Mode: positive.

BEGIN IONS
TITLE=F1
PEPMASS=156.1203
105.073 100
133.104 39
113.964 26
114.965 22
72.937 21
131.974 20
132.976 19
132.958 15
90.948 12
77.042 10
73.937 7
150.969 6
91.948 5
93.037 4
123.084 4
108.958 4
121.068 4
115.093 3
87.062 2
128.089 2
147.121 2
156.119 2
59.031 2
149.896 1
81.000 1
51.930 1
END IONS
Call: Not annotated. RT = 13.2 min

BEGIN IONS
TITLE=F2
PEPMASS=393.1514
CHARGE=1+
217.120 100 C12H18NaO2+
199.021 84 C6H8NaO6+
393.151 26 C18H26NaO8+ (precursor)
184.073 25 C9H12O4+•
181.011 17 C6H6NaO5+
264.268 9
265.271 7
185.076 5
155.010 4
57.070 3
86.096 3
71.086 2
375.214 2
160.948 2
235.131 2
81.070 2
77.085 2
156.061 1
85.101 1
160.171 1
60.081 1
58.083 1
END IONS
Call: Ion C18H26NaO8+, likely [M+Na]+ of C18H26O8; structure open. RT = 13.4 min

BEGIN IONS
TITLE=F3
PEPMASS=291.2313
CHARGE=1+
255.210 100 C19H27+ (2 H2O lost)
273.221 54 C19H29O+ (H2O lost)
95.085 40 C7H11+
199.148 24
109.101 23 C8H13+
135.117 20 C10H15+
273.185 19
147.117 19 C11H15+
81.070 19 C6H9+
149.133 18 C11H17+
215.179 17 C16H23+ (C3H8O2 lost)
291.232 15 C19H31O2+ (precursor)
161.133 14 C12H17+
121.101 14 C9H13+
107.085 13 C8H11+
123.117 13 C9H15+
69.070 11 C5H9+
83.085 11 C6H11+
263.093 10
273.257 10
133.101 10 C10H13+
159.116 10 C12H15+
119.085 9 C9H11+
145.101 9 C11H13+
163.148 9 C12H19+
203.179 9 C15H23+ (C4H8O2 lost)
177.164 8 C13H21+
175.148 8 C13H19+
93.070 8 C7H9+
131.085 8 C10H11+
137.133 8 C10H17+
97.101 7 C7H13+
173.132 7 C13H17+
213.164 7 C16H21+ (C3H10O2 lost)
67.054 7 C5H7+
57.070 6 C4H9+
END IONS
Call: Ion C19H31O2+, likely [M+H]+ of C19H30O2; structure open. RT = 13.5 min.
Structure candidates for C19H30O2 [M+H]+, most likely first: 0.30 androst-5-en-3beta,17beta-diol, CC12CCC(O)CC1=CCC1C2CCC2(C)C(O)CCC12; 0.05 11beta-Hydroxy-5alpha-androstan-17-one, CC12CC(O)C3C(CCC4CCCCC43C)C1CCC2=O; 0.04 3-Hydroxyandrostan-16-one, CC12CCC3C(CCC4CC(O)CCC43C)C1CC(=O)C2; 0.61 something else

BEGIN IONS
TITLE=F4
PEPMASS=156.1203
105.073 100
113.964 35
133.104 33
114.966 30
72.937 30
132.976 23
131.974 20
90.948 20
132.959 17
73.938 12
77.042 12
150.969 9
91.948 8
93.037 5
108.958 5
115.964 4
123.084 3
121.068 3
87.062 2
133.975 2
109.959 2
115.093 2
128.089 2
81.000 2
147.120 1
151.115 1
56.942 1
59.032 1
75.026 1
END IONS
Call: Not annotated. RT = 13.3 min

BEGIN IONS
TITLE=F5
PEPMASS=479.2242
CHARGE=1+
303.193 100 C17H28NaO3+
303.156 76 C16H24NaO4+
217.032 15 C6H10NaO7+
285.181 6 C17H26NaO2+
199.022 5 C6H8NaO6+
303.228 4
81.070 2
181.010 1
172.030 1
59.027 1
END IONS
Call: Ion C23H36NaO9+, likely [M+Na]+ of C23H36O9; structure open. RT = 13.3 min

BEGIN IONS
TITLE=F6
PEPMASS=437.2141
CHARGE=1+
437.215 100 C21H34NaO8+ (precursor)
261.182 57 C15H26NaO2+
261.147 11 C14H22NaO3+
199.021 7 C6H8NaO6+
217.032 5 C6H10NaO7+
321.080 1
181.010 1
141.128 1
386.002 1
393.320 1
141.018 1
148.850 1
END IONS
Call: Ion C21H34NaO8+, likely [M+Na]+ of C21H34O8; structure open. RT = 13.3 min

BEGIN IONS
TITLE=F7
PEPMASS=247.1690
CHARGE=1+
247.169 100 C16H23O2+ (precursor)
187.148 24 C14H19+ (C2H4O2 lost)
229.159 16 C16H21O+ (H2O lost)
201.164 10 C15H21+ (CH2O2 lost)
211.149 8 C16H19+ (2 H2O lost)
145.101 8 C11H13+
219.174 7 C15H23O+ (CO lost)
191.107 7 C12H15O2+ (C4H8 lost)
159.117 6 C12H15+ (C4H8O2 lost)
131.086 5 C10H11+
133.101 5 C10H13+
205.122 5 C13H17O2+ (C3H6 lost)
119.085 5 C9H11+
81.070 4 C6H9+
185.133 4 C14H17+ (C2H6O2 lost)
187.111 4 C13H15O+ (C3H8O lost)
173.096 4 C12H13O+ (C4H10O lost)
109.101 4 C8H13+
121.101 4 C9H13+
95.086 3 C7H11+
169.101 3 C13H13+ (C3H10O2 lost)
175.148 3 C13H19+ (C3H4O2 lost)
229.195 3
201.127 3 C14H17O+ (C2H6O lost)
177.090 3 C11H13O2+ (C5H10 lost)
163.076 3 C10H11O2+ (C6H12 lost)
135.117 3 C10H15+
147.117 3 C11H15+
91.054 3 C7H7+
173.132 3 C13H17+ (C3H6O2 lost)
107.086 2 C8H11+
117.070 2 C9H9+
149.096 2 C10H13O+ (C6H10O lost)
69.070 2 C5H9+
229.123 2
135.080 2 C9H11O+
END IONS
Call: Composition C16H23O2+; not identified further. RT = 13.4 min

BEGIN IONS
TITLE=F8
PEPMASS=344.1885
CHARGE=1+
163.148 100 C12H19+
344.189 44 C17H30NO4S+ (precursor)
88.039 32 C3H6NO2+
93.070 27 C7H9+
107.085 25 C8H11+
205.159 24 C14H21O+
81.070 23 C6H9+
223.169 22 C14H23O2+
187.148 19 C14H19+
94.032 18 C2H8NOS+
121.101 18 C9H13+
95.086 18 C7H11+
123.117 17 C9H15+
161.132 16 C12H17+
79.054 13 C6H7+
139.076 13 C8H11O2+
67.054 13 C5H7+
122.027 12 C3H8NO2S+
153.092 12 C9H13O2+
109.101 11 C8H13+
77.006 11 C2H5OS+
327.162 10 C17H27O4S+ (NH3 lost)
177.164 10 C13H21+
125.060 10 C7H9O2+
83.086 9 C6H11+
121.065 8 C8H9O+
135.081 7 C9H11O+
69.070 7 C5H9+
149.096 7 C10H13O+
145.102 6 C11H13+
55.055 6 C4H7+
167.107 6 C10H15O2+
119.086 6 C9H11+
257.156 5 C14H25O2S+ (C3H5NO2 lost)
284.168 5 C15H26NO2S+ (C2H4O2 lost)
85.101 5 C6H13+
END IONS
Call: Ion C17H30NO4S+, likely [M+H]+ of C17H29NO4S; structure open. RT = 13.3 min

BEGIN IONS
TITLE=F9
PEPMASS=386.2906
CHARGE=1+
386.290 100 C21H40NO5+ (precursor)
183.174 19 C12H23O+
95.085 15 C7H11+
165.164 15 C12H21+
109.101 15 C8H13+
60.081 9 C3H10N+
85.028 8 C4H5O2+
260.094 7
81.070 6 C6H9+
83.085 5 C6H11+
327.218 5
144.102 4 C7H14NO2+
123.117 3 C9H15+
67.054 3 C5H7+
92.079 3
145.050 3 C6H9O4+
97.101 3 C7H13+
345.151 2
97.065 2 C6H9O+
219.067 2
368.338 2
202.778 2
327.731 2
82.917 1
END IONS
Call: acylcarnitine; CAR 14:1;O; C21H39NO5; [M+H]+. RT = 13.4 min

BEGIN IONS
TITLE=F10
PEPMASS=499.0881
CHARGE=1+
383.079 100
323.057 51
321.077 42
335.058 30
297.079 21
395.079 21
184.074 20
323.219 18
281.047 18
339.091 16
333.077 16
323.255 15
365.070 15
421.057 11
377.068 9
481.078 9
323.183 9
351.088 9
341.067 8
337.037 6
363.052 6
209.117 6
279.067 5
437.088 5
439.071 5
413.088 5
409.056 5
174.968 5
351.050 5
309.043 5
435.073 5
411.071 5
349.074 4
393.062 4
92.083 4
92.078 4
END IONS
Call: No confident match or formula. RT = 13.3 min

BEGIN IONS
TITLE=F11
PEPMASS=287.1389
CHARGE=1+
287.138 100 C16H19N2O3+ (precursor)
241.134 34 C15H17N2O+ (CH2O2 lost)
243.149 33 C15H19N2O+ (CO2 lost)
94.065 31 C6H8N+
139.087 22 C7H11N2O+
269.191 9
81.070 9 C6H9+
147.117 8 C11H15+
133.061 8 C4H9N2O3+
269.226 8
109.101 8 C8H13+
227.178 8
121.101 7 C9H13+
85.028 7 C4H5O2+
122.060 7 C7H8NO+
135.117 7 C10H15+
95.085 6 C7H11+
161.133 6 C12H17+
163.148 6
93.070 6 C7H9+
241.156 6
173.132 6 C13H17+
241.195 6
145.101 6 C11H13+
138.079 5 C7H10N2O+•
107.085 5 C8H11+
160.977 5
229.195 5
131.085 5 C10H11+
92.081 4
105.070 4 C8H9+
170.098 4
87.055 4 C3H7N2O+
130.843 4
161.096 4 C11H13O+
123.117 3 C9H15+
END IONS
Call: Ion C16H19N2O3+, likely [M+H]+ of C16H18N2O3; structure open. RT = 13.4 min

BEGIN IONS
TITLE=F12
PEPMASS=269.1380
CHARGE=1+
209.117 100 C12H17O3+ (C2H4O2 lost)
85.028 21 C4H5O2+
251.127 17 C14H19O4+ (H2O lost)
81.070 8 C6H9+
121.101 7 C9H13+
228.233 6
135.117 6 C10H15+
251.201 5
123.117 5 C9H15+
167.143 5 C11H19O+
95.086 5 C7H11+
173.133 5 C13H17+ (CH4O5 lost)
93.070 5 C7H9+
251.179 4
209.097 4
107.085 4
69.070 4
251.082 4
149.943 3
71.086 3
119.086 3
185.154 3
85.024 3
END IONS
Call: Composition C14H21O5+; not identified further. RT = 13.3 min

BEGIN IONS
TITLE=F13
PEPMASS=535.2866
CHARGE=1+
359.256 100 C21H36NaO3+
535.285 68 C27H44NaO9+ (precursor)
359.218 47
184.073 8
341.210 5 C20H30NaO3+
199.020 5 C6H8NaO6+
68.901 3
END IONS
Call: Ion C27H44NaO9+, likely [M+Na]+ of C27H44O9; structure open. RT = 13.3 min

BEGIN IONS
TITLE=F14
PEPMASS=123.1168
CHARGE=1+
81.070 100 C6H9+ (C3H6 lost)
123.117 47 C9H15+ (precursor)
67.054 19 C5H7+ (C4H8 lost)
95.086 14 C7H11+ (C2H4 lost)
79.054 10 C6H7+ (C3H8 lost)
72.937 8
95.049 7
90.948 5
57.070 5 C4H9+ (C5H6 lost)
80.049 3
100.024 3
55.055 3
113.964 2
118.035 2
95.013 2
69.070 1
108.958 1
105.045 1
53.039 1
END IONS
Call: Composition C9H15+; not identified further. RT = 13.3 min

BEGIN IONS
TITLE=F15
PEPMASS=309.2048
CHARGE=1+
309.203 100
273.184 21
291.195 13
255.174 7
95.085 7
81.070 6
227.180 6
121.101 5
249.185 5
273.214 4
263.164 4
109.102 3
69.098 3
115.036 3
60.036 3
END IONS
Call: No annotation. RT = 13.3 min

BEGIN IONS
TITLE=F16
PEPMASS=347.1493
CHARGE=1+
161.132 100 C12H17+
283.133 49 C18H19O3+ (CH2O2 + H2O lost)
229.122 47 C15H17O2+
201.127 20 C14H17O+
255.137 19 C17H19O2+ (C2H4O4 lost)
329.137 15
347.144 12
99.008 11 C4H3O3+
145.013 11 C5H5O5+
203.143 10 C14H19O+
301.143 9 C18H21O4+ (CH2O2 lost)
262.089 9
173.132 8 C13H17+
272.141 8
311.126 7
267.137 6 C18H19O2+ (CH4O4 lost)
141.018 6 C6H5O4+
215.143 6 C15H19O+
221.063 5
57.070 5 C4H9+
265.121 5
239.142 5 C17H19O+
241.121 5 C16H17O2+
246.124 5
227.143 4 C16H19O+
213.127 4 C15H17O+
329.172 4
273.146 4
185.132 3
303.158 3
301.176 3
227.071 3
283.165 3
285.148 3
211.112 3
237.126 3
END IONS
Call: Best ion formula, uncertain: C19H23O6+. RT = 13.5 min

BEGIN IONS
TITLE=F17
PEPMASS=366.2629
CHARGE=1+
366.264 100 C21H36NO4+ (precursor)
85.028 38 C4H5O2+
145.101 14 C11H13+
60.081 12 C3H10N+
187.148 11 C14H19+
163.148 7 C12H19+
121.101 7 C9H13+
95.086 6 C7H11+
307.190 6 C18H27O4+ (C3H9N lost)
157.049 5 C7H9O4+
161.133 5 C12H17+
144.102 4 C7H14NO2+
103.039 4 C4H7O3+
162.135 3
205.158 3 C14H21O+
81.070 3 C6H9+
109.101 3 C8H13+
177.164 3 C13H21+
67.055 3 C5H7+
80.984 2
98.041 2
103.059 2
74.944 2
END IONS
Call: Lipid: CAR 14:3 (C21H35NO4, [M+H]+). Double-bond position and branching are not determined. RT = 13.4 min

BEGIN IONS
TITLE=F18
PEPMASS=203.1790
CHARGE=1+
203.179 100 C15H23+ (precursor)
147.117 21 C11H15+ (C4H8 lost)
95.086 11 C7H11+
81.070 10 C6H9+
111.968 10
109.101 10 C8H13+ (C7H10 lost)
107.086 10 C8H11+ (C7H12 lost)
133.101 9 C10H13+ (C5H10 lost)
121.101 8 C9H13+ (C6H10 lost)
161.132 8 C12H17+ (C3H6 lost)
105.070 7 C8H9+ (C7H14 lost)
119.086 7 C9H11+ (C6H12 lost)
175.148 6 C13H19+ (C2H4 lost)
129.979 6
185.132 5
159.117 5 C12H15+ (C3H8 lost)
147.080 5
157.101 5
185.095 4
91.054 3 C7H7+
123.116 3 C9H15+ (C6H8 lost)
145.100 3 C11H13+ (C4H10 lost)
152.995 3
181.802 2
161.096 2
55.018 2
57.070 2 C4H9+
67.054 2 C5H7+
84.874 2
END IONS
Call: Composition C15H23+; not identified further. RT = 13.3 min

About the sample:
Sample origin: Homo sapiens
Preparation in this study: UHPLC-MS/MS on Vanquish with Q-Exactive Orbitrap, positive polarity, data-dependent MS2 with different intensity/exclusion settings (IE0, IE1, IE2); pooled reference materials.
This injection: material: urine; treatment: smokers; method: LC-MS/MS positive, data-dependent MS2 setting IE1
Project: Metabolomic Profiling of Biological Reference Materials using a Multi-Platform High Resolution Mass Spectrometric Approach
